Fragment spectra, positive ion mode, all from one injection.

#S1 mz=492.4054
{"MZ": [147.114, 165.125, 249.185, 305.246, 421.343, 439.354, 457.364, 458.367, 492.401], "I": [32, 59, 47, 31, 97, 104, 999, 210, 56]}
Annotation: No confident match or formula. Retention time: 307 s.

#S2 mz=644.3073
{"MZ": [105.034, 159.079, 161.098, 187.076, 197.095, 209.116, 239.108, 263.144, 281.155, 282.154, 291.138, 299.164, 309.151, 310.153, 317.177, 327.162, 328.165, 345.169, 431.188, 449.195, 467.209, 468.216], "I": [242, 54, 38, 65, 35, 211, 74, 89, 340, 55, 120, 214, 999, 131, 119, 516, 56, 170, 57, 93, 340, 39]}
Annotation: The ion is C34H46NO11+. Retention time: 365 s.
Peaks:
- 105.034 C7H5O+
- 209.116 C12H17O3+
- 282.154 C11H24NO7+
- 291.138 C20H19O2+
- 299.164 C19H23O3+
- 309.151 C23H19N+•
- 317.177 C22H23NO+•
- 327.162 C23H21NO+•
- 345.169 C20H25O5+
- 449.195 C27H29O6+

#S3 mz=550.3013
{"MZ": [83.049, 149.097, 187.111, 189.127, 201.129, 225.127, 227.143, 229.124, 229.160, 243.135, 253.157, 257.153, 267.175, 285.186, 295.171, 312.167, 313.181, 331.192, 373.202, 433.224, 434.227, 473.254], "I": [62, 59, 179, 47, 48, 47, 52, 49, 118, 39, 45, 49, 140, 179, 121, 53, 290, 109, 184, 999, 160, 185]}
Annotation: The ion is C29H44NO9+. Retention time: 359 s.
Peaks:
- 83.049 C5H7O+
- 187.111 C13H15O+
- 189.127 C13H17O+
- 225.127 C16H17O+
- 227.143 C16H19O+
- 253.157 C18H21O+
- 257.153 C17H21O2+
- 267.175 C19H23O+
- 433.224 C27H31NO4+•
- 473.254 C27H37O7+

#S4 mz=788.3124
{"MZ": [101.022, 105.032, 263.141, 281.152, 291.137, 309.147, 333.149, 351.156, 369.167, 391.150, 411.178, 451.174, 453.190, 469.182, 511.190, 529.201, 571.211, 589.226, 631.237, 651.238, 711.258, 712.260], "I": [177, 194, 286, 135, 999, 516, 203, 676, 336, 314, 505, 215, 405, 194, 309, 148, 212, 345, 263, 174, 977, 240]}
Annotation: The ion is C39H50NO16+. Retention time: 315 s.
Peaks:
- 101.022 C4H5O3+
- 105.032 C7H5O+
- 281.152 C19H21O2+
- 291.137 C20H19O2+
- 309.147 C20H21O3+
- 333.149 C22H21O3+
- 369.167 C22H25O5+
- 411.178 C24H27O6+
- 451.174 C26H27O7+
- 453.190 C26H29O7+
- 511.190 C20H33NO14+•
- 529.201 C20H35NO15+•
- 571.211 C22H37NO16+•
- 589.226 C30H37O12+
- 631.237 C32H39O13+

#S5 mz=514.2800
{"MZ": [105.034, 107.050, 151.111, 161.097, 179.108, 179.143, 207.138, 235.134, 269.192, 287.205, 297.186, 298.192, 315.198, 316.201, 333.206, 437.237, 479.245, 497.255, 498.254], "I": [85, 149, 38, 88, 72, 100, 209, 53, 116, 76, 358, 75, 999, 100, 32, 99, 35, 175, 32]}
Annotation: The ion is C29H40NO7+. Retention time: 373 s.
Peaks:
- 105.034 C7H5O+
- 107.050 C7H7O+
- 161.097 C11H13O+
- 179.143 C12H19O+
- 207.138 C13H19O2+
- 315.198 C23H25N+•

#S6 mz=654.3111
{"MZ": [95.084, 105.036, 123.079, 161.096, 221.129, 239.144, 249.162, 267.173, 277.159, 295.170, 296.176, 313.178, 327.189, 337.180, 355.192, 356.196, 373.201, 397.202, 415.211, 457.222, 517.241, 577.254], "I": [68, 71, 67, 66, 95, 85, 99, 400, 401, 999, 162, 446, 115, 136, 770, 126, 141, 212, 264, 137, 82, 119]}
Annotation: The ion is C32H48NO13+. Retention time: 336 s.
Peaks:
- 161.096 C11H13O+
- 249.162 C19H21+
- 267.173 C19H23O+
- 277.159 C20H21O+
- 295.170 C20H23O2+
- 296.176 C20H24O2+•
- 313.178 C20H25O3+
- 337.180 C22H25O3+
- 355.192 C25H25NO+•
- 373.201 C22H29O5+
- 397.202 C24H29O5+
- 415.211 C24H31O6+
- 457.222 C26H33O7+
- 517.241 C28H37O9+

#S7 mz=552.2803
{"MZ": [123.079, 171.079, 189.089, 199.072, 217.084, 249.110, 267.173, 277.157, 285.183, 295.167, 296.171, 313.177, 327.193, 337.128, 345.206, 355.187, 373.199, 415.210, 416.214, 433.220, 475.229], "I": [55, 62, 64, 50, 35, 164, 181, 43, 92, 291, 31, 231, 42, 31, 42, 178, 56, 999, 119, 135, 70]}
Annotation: Ion C28H42NO10+, likely [M+NH4]+ of C28H38O10; structure open. Retention time: 322 s.
Peaks:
- 123.079 C8H11O+
- 267.173 C19H23O+
- 285.183 C19H25O2+
- 327.193 C21H27O3+
- 345.206 C21H29O4+
- 373.199 C22H29O5+
- 415.210 C24H31O6+
- 433.220 C24H33O7+
- 475.229 C26H35O8+
Candidates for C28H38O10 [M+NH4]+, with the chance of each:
- C=C1C(OC(C)=O)CC(=O)C(C)(C)C=CC(C)C(=O)C2(OC(C)=O)CC(C)C(OC(C)=O)C2C1OC(C)=O (0.12)
- CC(=O)OC1C(=O)C(C)=CC23OC2(CC(C)C3OC(C)=O)C(OC(C)=O)C(C)C(OC(C)=O)C2C1C2(C)C (0.08)
- not listed (0.80)

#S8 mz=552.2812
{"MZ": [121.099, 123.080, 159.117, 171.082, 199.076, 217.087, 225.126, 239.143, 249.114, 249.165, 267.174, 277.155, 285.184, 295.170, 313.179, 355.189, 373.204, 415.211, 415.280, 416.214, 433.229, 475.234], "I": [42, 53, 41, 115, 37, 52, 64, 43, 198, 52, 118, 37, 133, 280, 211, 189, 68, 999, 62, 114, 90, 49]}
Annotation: Ion C28H42NO10+, likely [M+NH4]+ of C28H38O10; structure open. Class: Prenol lipids. Retention time: 345 s.
Peaks:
- 123.080 C8H11O+
- 159.117 C12H15+
- 225.126 C16H17O+
- 239.143 C17H19O+
- 249.114 C17H15NO+•
- 267.174 C19H23O+
- 285.184 C19H25O2+
- 313.179 C20H25O3+
- 355.189 C22H27O4+
- 415.211 C24H31O6+
Candidates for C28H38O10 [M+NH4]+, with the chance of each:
- C=C1C(OC(C)=O)CC(=O)C(C)(C)C=CC(C)C(=O)C2(OC(C)=O)CC(C)C(OC(C)=O)C2C1OC(C)=O (0.12)
- CC(=O)OC1C(=O)C(C)=CC23OC2(CC(C)C3OC(C)=O)C(OC(C)=O)C(C)C(OC(C)=O)C2C1C2(C)C (0.08)
- not listed (0.80)

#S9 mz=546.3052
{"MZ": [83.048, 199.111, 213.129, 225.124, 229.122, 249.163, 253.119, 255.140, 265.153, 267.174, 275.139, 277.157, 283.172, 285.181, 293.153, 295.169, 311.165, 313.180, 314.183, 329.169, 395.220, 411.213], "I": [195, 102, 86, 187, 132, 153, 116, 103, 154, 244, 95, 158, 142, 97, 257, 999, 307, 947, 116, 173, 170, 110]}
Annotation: Ion C30H44NO8+, likely [M+NH4]+ of C30H40O8; structure open. Retention time: 326 s.
Peaks:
- 199.111 C14H15O+
- 229.122 C15H17O2+
- 249.163 C19H21+
- 267.174 C19H23O+
- 277.157 C20H21O+
- 293.153 C20H21O2+
- 295.169 C20H23O2+
- 311.165 C20H23O3+
- 313.180 C20H25O3+
- 395.220 C25H31O4+

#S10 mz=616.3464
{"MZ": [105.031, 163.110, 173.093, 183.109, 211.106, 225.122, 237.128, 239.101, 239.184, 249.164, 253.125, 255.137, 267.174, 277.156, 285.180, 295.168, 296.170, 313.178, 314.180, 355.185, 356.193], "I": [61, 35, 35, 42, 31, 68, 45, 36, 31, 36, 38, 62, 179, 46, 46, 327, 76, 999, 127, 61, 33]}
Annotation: Ion C34H50NO9+, likely [M+NH4]+ of C34H46O9; structure open. Retention time: 283 s.
Peaks:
- 237.128 C17H17O+
- 255.137 C17H19O2+
- 267.174 C19H23O+
- 295.168 C20H23O2+
- 313.178 C20H25O3+

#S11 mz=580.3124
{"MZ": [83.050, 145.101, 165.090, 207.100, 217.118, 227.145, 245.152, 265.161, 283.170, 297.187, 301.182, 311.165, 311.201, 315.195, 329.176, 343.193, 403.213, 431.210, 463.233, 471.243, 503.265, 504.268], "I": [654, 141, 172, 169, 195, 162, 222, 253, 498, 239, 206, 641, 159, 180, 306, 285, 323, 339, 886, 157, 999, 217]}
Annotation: The ion is C30H46NO10+. Retention time: 362 s.
Peaks:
- 145.101 C11H13+
- 165.090 C10H13O2+
- 207.100 C12H15O3+
- 301.182 C22H23N+•
- 311.165 C23H21N+•
- 311.201 C21H27O2+
- 315.195 C20H27O3+
- 431.210 C27H29NO4+•
- 463.233 C25H35O8+
- 471.243 C23H37NO9+•
- 503.265 C28H39O8+

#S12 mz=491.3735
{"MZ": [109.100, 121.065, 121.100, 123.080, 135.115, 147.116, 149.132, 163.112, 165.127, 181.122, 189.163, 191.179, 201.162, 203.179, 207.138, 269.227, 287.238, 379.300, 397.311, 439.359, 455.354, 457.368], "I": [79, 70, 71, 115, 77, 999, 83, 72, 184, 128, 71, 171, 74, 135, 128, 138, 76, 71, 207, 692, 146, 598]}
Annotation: The ion is C30H51O5+. Retention time: 349 s.
Peaks:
- 109.100 C8H13+
- 121.065 C8H9O+
- 123.080 C8H11O+
- 147.116 C11H15+
- 149.132 C11H17+
- 163.112 C11H15O+
- 165.127 C11H17O+
- 181.122 C11H17O2+
- 189.163 C14H21+
- 191.179 C14H23+
- 203.179 C15H23+
- 207.138 C13H19O2+
- 379.300 C27H39O+
- 397.311 C27H41O2+

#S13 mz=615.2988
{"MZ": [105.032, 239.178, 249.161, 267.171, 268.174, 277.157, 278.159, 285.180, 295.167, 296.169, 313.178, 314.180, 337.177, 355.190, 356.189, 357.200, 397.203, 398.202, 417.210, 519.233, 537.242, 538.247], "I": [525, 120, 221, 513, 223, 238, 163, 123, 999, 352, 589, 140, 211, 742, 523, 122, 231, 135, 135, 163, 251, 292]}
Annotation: Unknown. Retention time: 311 s.

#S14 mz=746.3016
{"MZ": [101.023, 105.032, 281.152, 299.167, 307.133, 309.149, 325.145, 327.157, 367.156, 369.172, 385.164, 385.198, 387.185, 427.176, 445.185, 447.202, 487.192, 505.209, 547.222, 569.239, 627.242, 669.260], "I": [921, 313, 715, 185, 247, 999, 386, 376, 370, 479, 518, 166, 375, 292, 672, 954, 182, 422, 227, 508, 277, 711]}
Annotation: The ion is C37H48NO15+. Retention time: 365 s.
Peaks:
- 101.023 C4H5O3+
- 299.167 C22H21N+•
- 307.133 C20H19O3+
- 309.149 C23H19N+•
- 325.145 C23H19NO+•
- 327.157 C20H23O4+
- 367.156 C25H21NO2+•
- 369.172 C25H23NO2+•
- 385.164 C22H25O6+
- 385.198 C23H29O5+
- 387.185 C15H31O11+
- 427.176 C24H27O7+
- 445.185 C24H29O8+
- 505.209 C29H31NO7+•
- 627.242 C33H39O12+
- 669.260 C31H43NO15+•

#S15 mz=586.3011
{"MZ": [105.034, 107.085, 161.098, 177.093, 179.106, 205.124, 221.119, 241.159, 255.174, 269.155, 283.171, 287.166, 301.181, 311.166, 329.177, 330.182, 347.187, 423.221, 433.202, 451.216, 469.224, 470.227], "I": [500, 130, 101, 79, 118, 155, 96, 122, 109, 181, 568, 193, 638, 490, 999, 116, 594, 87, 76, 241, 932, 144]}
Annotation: The ion is C32H44NO9+. Retention time: 368 s.
Peaks:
- 105.034 C7H5O+
- 107.085 C8H11+
- 179.106 C11H15O2+
- 255.174 C18H23O+
- 287.166 C21H21N+•
- 301.181 C22H23N+•
- 311.166 C23H21N+•
- 329.177 C23H23NO+•
- 347.187 C23H25NO2+•
- 469.224 C30H31NO4+•

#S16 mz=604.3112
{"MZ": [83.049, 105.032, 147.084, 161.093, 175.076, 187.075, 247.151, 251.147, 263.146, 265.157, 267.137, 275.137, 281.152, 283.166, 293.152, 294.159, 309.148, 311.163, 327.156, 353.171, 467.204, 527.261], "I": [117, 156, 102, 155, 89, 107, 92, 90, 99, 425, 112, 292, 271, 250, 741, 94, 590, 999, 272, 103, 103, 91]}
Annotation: The ion is C32H46NO10+. Retention time: 323 s.
Peaks:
- 83.049 C5H7O+
- 175.076 C11H11O2+
- 187.075 C12H11O2+
- 265.157 C19H21O+
- 267.137 C18H19O2+
- 281.152 C19H21O2+
- 293.152 C20H21O2+
- 309.148 C20H21O3+
- 311.163 C20H23O3+
- 527.261 C30H39O8+

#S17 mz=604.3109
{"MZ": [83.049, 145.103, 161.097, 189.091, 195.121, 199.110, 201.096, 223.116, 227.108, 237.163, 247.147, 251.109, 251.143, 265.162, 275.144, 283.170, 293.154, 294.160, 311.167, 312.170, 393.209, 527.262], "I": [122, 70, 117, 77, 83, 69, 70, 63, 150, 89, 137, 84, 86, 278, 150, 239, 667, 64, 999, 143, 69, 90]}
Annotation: The ion is C32H46NO10+. Retention time: 373 s.
Peaks:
- 83.049 C5H7O+
- 189.091 C12H13O2+
- 199.110 C14H15O+
- 237.163 C18H21+
- 247.147 C19H19+
- 251.143 C18H19O+
- 293.154 C20H21O2+
- 311.167 C23H21N+•
- 393.209 C18H33O9+
- 527.262 C30H39O8+

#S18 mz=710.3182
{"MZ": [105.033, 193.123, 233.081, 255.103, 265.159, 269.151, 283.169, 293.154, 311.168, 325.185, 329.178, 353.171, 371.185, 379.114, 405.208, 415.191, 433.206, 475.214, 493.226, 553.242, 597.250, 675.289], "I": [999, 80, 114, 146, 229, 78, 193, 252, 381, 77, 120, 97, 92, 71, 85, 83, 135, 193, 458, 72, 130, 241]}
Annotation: The ion is C38H48NO12+. Retention time: 362 s.
Peaks:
- 105.033 C7H5O+
- 193.123 C12H17O2+
- 233.081 C13H13O4+
- 255.103 C19H13N+•
- 265.159 C19H21O+
- 283.169 C19H23O2+
- 293.154 C20H21O2+
- 311.168 C23H21N+•
- 325.185 C14H29O8+
- 329.178 C23H23NO+•
- 371.185 C22H27O5+
- 415.191 C27H27O4+
- 433.206 C20H33O10+
- 493.226 C22H37O12+
- 553.242 C31H37O9+
- 597.250 C36H37O8+

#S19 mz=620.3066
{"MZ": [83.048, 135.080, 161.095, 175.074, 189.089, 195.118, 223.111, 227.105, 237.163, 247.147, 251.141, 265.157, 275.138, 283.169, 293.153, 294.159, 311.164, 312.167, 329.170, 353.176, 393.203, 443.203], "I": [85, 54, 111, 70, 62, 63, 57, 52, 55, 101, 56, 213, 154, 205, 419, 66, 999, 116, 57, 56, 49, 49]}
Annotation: Ion C32H46NO11+, likely [M+NH4]+ of C32H42O11; structure open. Retention time: 335 s.
Peaks:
- 83.048 C5H7O+
- 135.080 C9H11O+
- 161.095 C11H13O+
- 223.111 C16H15O+
- 227.105 C15H15O2+
- 237.163 C18H21+
- 247.147 C19H19+
- 265.157 C19H21O+
- 283.169 C19H23O2+
- 293.153 C20H21O2+
- 311.164 C20H23O3+
- 443.203 C25H31O7+

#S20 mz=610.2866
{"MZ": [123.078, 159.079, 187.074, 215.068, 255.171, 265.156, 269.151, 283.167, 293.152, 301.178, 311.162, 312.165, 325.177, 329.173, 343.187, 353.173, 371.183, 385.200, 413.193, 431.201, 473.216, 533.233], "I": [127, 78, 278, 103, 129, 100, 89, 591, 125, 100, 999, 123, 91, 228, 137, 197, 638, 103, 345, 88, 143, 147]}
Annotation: Ion C30H44NO12+, likely [M+NH4]+ of C30H40O12; structure open. Retention time: 300 s.
Peaks:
- 283.167 C19H23O2+
- 293.152 C20H21O2+
- 301.178 C19H25O3+
- 311.162 C20H23O3+
- 329.173 C20H25O4+
- 353.173 C22H25O4+
- 371.183 C22H27O5+
- 385.200 C23H29O5+
- 473.216 C26H33O8+
Candidates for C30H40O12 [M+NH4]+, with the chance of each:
- C=C1C(OC(C)=O)C(OC(C)=O)C(=O)C(C)(C)C=CC(C)C(=O)C2(OC(C)=O)CC(C)C(OC(C)=O)C2C1OC(C)=O (0.06)
- Esulatin B, C=C1C(OC(C)=O)CC(=O)C(C)(C)C=CC(C)C(=O)C2(OC(C)=O)CC(C)(OC(C)=O)C(OC(C)=O)C2C1OC(C)=O (0.06)
- not listed (0.88)

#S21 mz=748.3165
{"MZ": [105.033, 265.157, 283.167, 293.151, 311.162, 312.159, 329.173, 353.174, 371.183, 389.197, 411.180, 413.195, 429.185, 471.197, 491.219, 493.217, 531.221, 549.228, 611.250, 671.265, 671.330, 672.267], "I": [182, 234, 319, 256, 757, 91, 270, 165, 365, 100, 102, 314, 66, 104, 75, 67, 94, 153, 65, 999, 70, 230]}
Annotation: Ion C37H50NO15+, likely [M+NH4]+ of C37H46O15; structure open. Retention time: 286 s.
Peaks:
- 105.033 C7H5O+
- 265.157 C19H21O+
- 293.151 C20H21O2+
- 312.159 C19H22NO3+
- 329.173 C20H25O4+
- 353.174 C22H25O4+
- 389.197 C25H27NO3+•
- 411.180 C24H27O6+
- 413.195 C24H29O6+
- 531.221 C28H35O10+
- 671.265 C35H43O13+

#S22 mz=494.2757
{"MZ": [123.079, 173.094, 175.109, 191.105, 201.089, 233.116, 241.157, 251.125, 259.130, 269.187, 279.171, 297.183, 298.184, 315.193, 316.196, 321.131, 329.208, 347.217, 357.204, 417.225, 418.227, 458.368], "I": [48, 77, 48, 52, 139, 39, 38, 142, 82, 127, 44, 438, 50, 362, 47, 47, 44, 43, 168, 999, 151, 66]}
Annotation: Ion C26H40NO8+, likely [M+NH4]+ of C26H36O8; structure open. Retention time: 310 s.
Peaks:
- 297.183 C20H25O2+
- 315.193 C20H27O3+
- 321.131 C17H21O6+
- 357.204 C22H29O4+
- 417.225 C24H33O6+

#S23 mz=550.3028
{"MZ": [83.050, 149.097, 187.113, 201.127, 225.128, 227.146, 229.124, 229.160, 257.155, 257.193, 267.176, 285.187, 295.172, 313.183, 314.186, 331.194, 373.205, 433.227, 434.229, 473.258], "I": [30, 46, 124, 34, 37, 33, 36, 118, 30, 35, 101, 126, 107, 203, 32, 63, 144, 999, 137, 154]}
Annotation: Not annotated. Retention time: 378 s.

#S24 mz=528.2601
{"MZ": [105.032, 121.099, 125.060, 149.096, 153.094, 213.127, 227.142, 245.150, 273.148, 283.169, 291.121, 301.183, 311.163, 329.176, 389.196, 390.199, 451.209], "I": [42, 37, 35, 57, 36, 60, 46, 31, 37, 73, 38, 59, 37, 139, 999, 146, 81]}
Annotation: Ion C29H38NO8+, likely [M+NH4]+ of C29H34O8; structure open. Retention time: 346 s.
Peaks:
- 149.096 C10H13O+
- 213.127 C15H17O+
- 227.142 C16H19O+
- 283.169 C19H23O2+
- 329.176 C23H23NO+•
- 389.196 C22H29O6+
- 451.209 C27H31O6+

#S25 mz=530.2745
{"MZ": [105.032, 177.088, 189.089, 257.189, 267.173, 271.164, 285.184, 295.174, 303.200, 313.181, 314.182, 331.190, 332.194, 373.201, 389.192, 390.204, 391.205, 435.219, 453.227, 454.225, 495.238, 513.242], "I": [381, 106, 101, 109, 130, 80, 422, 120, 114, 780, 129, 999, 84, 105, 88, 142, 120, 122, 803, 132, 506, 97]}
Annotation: Ion C29H40NO8+, likely [M+NH4]+ of C29H36O8; structure open. Retention time: 348 s.
Peaks:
- 257.189 C18H25O+
- 267.173 C19H23O+
- 285.184 C19H25O2+
- 295.174 C13H27O7+
- 331.190 C20H27O4+
- 373.201 C22H29O5+
- 390.204 C22H30O6+•
- 453.227 C27H33O6+
- 495.238 C29H35O7+

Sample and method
Organism: Euphorbia segetalis
Mass spectrometer: Maxis II q-TOF
Preparation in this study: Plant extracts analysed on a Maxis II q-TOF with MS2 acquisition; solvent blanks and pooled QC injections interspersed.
Project: Various plant parts
Keywords: Euphorbia, LC-MS
